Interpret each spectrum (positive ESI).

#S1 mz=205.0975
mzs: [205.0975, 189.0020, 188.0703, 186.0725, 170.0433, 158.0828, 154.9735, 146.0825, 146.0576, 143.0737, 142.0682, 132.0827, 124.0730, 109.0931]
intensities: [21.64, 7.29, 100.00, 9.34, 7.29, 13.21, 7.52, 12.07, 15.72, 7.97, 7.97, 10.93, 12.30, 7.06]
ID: Ion C11H13N2O2+, likely [M+H]+ of C11H12N2O2; structure open. Estimated probability 0.90. RT = 21 s.
Peak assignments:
- m/z 188.0703 C11H10NO2+ loss of NH3
- m/z 205.0975 precursor
Structure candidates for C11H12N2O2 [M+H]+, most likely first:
- Tryptophan, NC(Cc1c[nH]c2ccccc12)C(=O)O (22%)
- 2-(1H-indol-3-ylmethylamino)acetic acid, O=C(O)CNCc1c[nH]c2ccccc12 (10%)
- something else (68%)

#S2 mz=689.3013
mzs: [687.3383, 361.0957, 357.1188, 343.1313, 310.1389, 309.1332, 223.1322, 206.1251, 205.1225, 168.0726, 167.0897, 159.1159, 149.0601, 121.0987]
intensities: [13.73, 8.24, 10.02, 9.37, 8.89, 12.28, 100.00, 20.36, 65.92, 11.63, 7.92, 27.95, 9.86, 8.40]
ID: The ion is C32H49O16+. Another ion of the same compound would help confirm this. Estimated probability 0.91. RT = 111 s.
Peak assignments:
- m/z 149.0601 C9H9O2+
- m/z 159.1159 C12H15+
- m/z 167.0897 C6H15O5+
- m/z 205.1225 C13H17O2+
- m/z 223.1322 C13H19O3+
- m/z 309.1332 C16H21O6+
- m/z 343.1313 C23H19O3+
- m/z 357.1188 C16H21O9+
- m/z 361.0957 C11H21O13+

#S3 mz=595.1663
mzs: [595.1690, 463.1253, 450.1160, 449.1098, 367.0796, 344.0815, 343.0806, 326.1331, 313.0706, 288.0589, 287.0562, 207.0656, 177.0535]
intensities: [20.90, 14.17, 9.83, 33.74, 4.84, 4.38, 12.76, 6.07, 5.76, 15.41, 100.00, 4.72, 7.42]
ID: Level 3: C27H30O15 | [M+H]+ | kaempferol-3-O-rutinoside or isomer | CC1OC(OCC2OC(Oc3c(-c4ccc(O)cc4)oc4cc(O)cc(O)c4c3=O)C(O)C(O)C2O)C(O)C(O)C1O The spectrum does not separate it from Luteolin 7-rutinoside (CC1OC(OCC2OC(Oc3cc(O)c4c(=O)cc(-c5ccc(O)c(O)c5)oc4c3)C(O)C(O)C2O)C(O)C(O)C1O). Class: Flavonoids. RT = 141 s.
Peak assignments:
- m/z 287.0562 C15H11O6+
- m/z 449.1098 C21H21O11+ loss of C6H10O4
- m/z 463.1253 C22H23O11+ loss of C5H8O4
- m/z 595.1690 precursor

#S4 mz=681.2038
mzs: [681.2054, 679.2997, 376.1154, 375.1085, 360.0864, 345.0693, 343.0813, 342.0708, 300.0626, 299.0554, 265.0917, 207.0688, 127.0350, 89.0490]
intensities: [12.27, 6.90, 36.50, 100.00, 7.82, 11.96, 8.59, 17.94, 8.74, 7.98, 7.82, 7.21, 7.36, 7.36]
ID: The ion is C31H37O17+. Estimated probability 0.95. RT = 208 s.
Peak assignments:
- m/z 265.0917 C10H17O8+
- m/z 299.0554 C16H11O6+
- m/z 343.0813 C18H15O7+
- m/z 681.2054 precursor

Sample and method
Species: Citrus sinensis
Acquired on: maXis 4G
Study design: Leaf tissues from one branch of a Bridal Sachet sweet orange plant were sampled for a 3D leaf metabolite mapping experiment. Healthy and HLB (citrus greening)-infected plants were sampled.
Run details: extract: ethanol (100%); material: leaf
Data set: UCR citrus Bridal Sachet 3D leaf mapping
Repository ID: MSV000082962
